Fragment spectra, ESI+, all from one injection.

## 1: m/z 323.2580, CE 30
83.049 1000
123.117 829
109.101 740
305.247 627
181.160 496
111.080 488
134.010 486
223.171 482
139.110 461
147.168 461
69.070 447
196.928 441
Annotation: Composition C20H35O3+; not identified further. Elutes at 1.5 min.
Peak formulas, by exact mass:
69.070 C5H9+
83.049 C5H7O+
109.101 C8H13+
111.080 C7H11O+
123.117 C9H15+
305.247 C20H33O2+ loss of H2O

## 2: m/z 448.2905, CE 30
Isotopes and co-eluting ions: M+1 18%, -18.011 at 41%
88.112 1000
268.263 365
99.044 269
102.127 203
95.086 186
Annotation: Level 4: C22H42NO8+. Elutes at 1.5 min.
Peak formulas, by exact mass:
95.086 C7H11+
99.044 C5H7O2+
268.263 C17H34NO+ loss of C5H8O7

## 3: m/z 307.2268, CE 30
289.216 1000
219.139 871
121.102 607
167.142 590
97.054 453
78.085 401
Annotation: Composition C19H31O3+; not identified further. Elutes at 1.6 min.
Peak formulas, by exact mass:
121.102 C9H13+ loss of C10H18O3
167.142 C11H19O+ loss of C8H12O2
289.216 C19H29O2+ loss of H2O

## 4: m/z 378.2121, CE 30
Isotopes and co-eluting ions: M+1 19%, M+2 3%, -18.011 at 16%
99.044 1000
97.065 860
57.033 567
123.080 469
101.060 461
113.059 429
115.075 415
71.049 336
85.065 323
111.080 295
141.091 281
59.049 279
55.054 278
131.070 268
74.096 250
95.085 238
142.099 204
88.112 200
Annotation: Best ion formula, uncertain: C17H32NO8+. Elutes at 1.6 min.
Peak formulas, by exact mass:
55.054 C4H7+
57.033 C3H5O+
59.049 C3H7O+
71.049 C4H7O+
74.096 C4H12N+
85.065 C5H9O+
88.112 C5H14N+
95.085 C7H11+
97.065 C6H9O+
99.044 C5H7O2+
101.060 C5H9O2+
111.080 C7H11O+
113.059 C6H9O2+
115.075 C6H11O2+
123.080 C8H11O+
131.070 C6H11O3+
141.091 C8H13O2+

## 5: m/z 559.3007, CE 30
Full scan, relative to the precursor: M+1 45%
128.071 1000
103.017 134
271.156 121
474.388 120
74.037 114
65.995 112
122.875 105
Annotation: Not annotated. Elutes at 1.6 min.

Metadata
Organism or sample type: Caenorhabditis elegans
MS platform: Thermo Orbitrap ID-X Tribrid
Genotype: wild type
Time: day 1 adult
Medium: NGM plates with OP50, 51 mM NaCl
Material: whole worms (day 1 adults)
Method: positive mode lipidomics, C18
Sample: sample source: C.Elegans tissue
Project: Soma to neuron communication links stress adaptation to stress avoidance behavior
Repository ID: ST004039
